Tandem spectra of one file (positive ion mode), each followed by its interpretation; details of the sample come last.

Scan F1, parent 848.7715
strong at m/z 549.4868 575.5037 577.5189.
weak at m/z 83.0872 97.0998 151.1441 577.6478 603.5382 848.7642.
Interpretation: Level 3: TG 50:2 | C53H98O6 | [M+NH4]+. Eluted at 626 s.
Peak assignments: 848.7642 = precursor; 577.5189 = C37H69O4+; 575.5037 = C37H67O4+; 549.4868 = C35H65O4+

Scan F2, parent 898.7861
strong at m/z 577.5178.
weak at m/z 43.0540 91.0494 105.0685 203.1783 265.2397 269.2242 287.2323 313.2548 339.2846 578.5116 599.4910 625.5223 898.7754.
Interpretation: C57H104NO6+; most likely C57H100O6 as [M+NH4]+. No structure assigned. Eluted at 627 s.
Peak assignments: 898.7754 = precursor; 599.4910 = C38H65NO4+•; 578.5116 = C36H68NO4+; 577.5178 = C37H69O4+; 203.1783 = C15H23+; 43.0540 = C3H7+

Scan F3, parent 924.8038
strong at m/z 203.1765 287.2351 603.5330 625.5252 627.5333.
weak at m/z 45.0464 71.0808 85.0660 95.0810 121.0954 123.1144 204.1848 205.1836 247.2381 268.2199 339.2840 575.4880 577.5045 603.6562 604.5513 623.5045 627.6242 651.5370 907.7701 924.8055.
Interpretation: The ion is C59H106NO6+. Eluted at 629 s.
Peak assignments: 924.8055 = precursor; 907.7701 = C59H103O6+ loss of NH3; 627.6242 = C40H83O4+; 627.5333 = C41H71O4+; 604.5513 = C35H74NO6+; 603.5330 = C39H71O4+; 287.2351 = C20H31O+

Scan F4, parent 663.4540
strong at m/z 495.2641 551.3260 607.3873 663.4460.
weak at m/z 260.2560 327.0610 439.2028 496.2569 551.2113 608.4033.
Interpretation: C42H63O4P, seen as [M+H]+; assigned to Tris(2,4-di-tert-butylphenyl)phosphate, CC(C)(C)c1ccc(OP(=O)(Oc2ccc(C(C)(C)C)cc2C(C)(C)C)Oc2ccc(C(C)(C)C)cc2C(C)(C)C)c(C(C)(C)C)c1. Eluted at 642 s.
Structure candidates for C42H63O4P [M+H]+, most likely first: Tris(2,4-di-tert-butylphenyl)phosphate, CC(C)(C)c1ccc(OP(=O)(Oc2ccc(C(C)(C)C)cc2C(C)(C)C)Oc2ccc(C(C)(C)C)cc2C(C)(C)C)c(C(C)(C)C)c1: 91%; other: 9%
Peak assignments: 663.4460 = precursor; 607.3873 = C38H56O4P+ loss of C4H8; 551.3260 = C34H48O4P+; 495.2641 = C30H40O4P+; 439.2028 = C26H32O4P+

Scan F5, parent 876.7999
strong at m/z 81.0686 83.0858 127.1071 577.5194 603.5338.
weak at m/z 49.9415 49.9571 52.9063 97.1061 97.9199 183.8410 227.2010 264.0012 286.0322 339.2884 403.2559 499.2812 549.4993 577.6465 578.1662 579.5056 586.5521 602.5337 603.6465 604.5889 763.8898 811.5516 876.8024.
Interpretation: Level 3: TG 52:2 | C55H102O6 | [M+NH4]+. Only the total of carbons and double bonds is known. Eluted at 668 s.
Peak assignments: 876.8024 = precursor; 603.5338 = C39H71O4+; 602.5337 = C35H72NO6+; 586.5521 = C39H72NO2+; 577.5194 = C37H69O4+; 339.2884 = C21H39O3+; 83.0858 = C6H11+

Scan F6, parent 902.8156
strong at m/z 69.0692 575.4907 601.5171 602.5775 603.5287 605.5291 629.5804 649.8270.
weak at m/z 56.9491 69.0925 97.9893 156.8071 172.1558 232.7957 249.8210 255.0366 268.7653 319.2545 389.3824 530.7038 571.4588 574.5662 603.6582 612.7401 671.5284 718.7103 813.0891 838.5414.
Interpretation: Lipid: TG 54:3 (C57H104O6, [M+NH4]+). Eluted at 670 s.
Peak assignments: 601.5171 = C39H69O4+; 575.4907 = C36H65NO4+•; 69.0692 = C5H9+

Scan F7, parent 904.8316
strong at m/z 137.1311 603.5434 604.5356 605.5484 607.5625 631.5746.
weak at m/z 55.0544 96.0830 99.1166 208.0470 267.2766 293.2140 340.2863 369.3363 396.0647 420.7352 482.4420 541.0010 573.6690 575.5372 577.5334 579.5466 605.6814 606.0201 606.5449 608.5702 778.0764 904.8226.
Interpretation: The ion is C57H110NO6+. Class: Glycerolipids. Eluted at 682 s.
Peak assignments: 904.8226 = precursor; 607.5625 = C39H75O4+; 606.5449 = C38H72NO4+; 605.5484 = C39H73O4+; 575.5372 = C38H71O3+; 369.3363 = C23H45O3+; 137.1311 = C10H17+; 99.1166 = C7H15+; 55.0544 = C4H7+

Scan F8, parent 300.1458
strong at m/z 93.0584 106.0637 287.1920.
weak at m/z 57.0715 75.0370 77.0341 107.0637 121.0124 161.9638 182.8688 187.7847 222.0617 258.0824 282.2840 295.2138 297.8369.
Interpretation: No annotation. Eluted at 689 s.

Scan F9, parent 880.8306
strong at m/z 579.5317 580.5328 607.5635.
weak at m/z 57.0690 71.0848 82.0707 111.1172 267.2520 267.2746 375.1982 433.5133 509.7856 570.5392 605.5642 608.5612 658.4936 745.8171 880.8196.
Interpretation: triacylglycerol; TG 52:0; C55H106O6; [M+NH4]+. Eluted at 690 s.
Peak assignments: 880.8196 = precursor; 608.5612 = C38H74NO4+; 607.5635 = C39H75O4+; 579.5317 = C37H71O4+; 111.1172 = C8H15+; 71.0848 = C5H11+; 57.0690 = C4H9+

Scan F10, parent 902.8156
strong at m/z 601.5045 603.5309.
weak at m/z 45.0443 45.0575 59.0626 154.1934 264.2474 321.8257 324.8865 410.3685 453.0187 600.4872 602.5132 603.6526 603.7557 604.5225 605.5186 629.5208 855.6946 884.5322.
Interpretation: The ion is C57H108NO6+. Class: Glycerolipids. Eluted at 732 s.
Peak assignments: 603.5309 = C39H71O4+; 602.5132 = C38H68NO4+; 601.5045 = C38H67NO4+•

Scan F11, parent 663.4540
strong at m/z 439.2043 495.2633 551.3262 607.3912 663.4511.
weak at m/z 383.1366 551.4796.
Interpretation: Neutral formula C42H63O4P ([M+H]+); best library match Tris(2,4-di-tert-butylphenyl)phosphate, SMILES c1(C(C)(C)C)cc(C(C)(C)C)ccc1OP(=O)(Oc1ccc(C(C)(C)C)cc1C(C)(C)C)Oc1ccc(C(C)(C)C)cc1C(C)(C)C. Eluted at 745 s.
Peak assignments: 663.4511 = precursor; 607.3912 = C38H56O4P+ loss of C4H8; 551.3262 = C34H48O4P+; 495.2633 = C30H40O4P+

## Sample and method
Source: Rattus norvegicus
Sample: material: plasma; method: lipidomics CSH MS/MS positive; treatment: whole grain + resistant starch; group: pooled sample per diet group
Project: Metabolomics Workbench ST000343 - GNPS - Modification of metabolites by gut microbiota in response to diet
Repository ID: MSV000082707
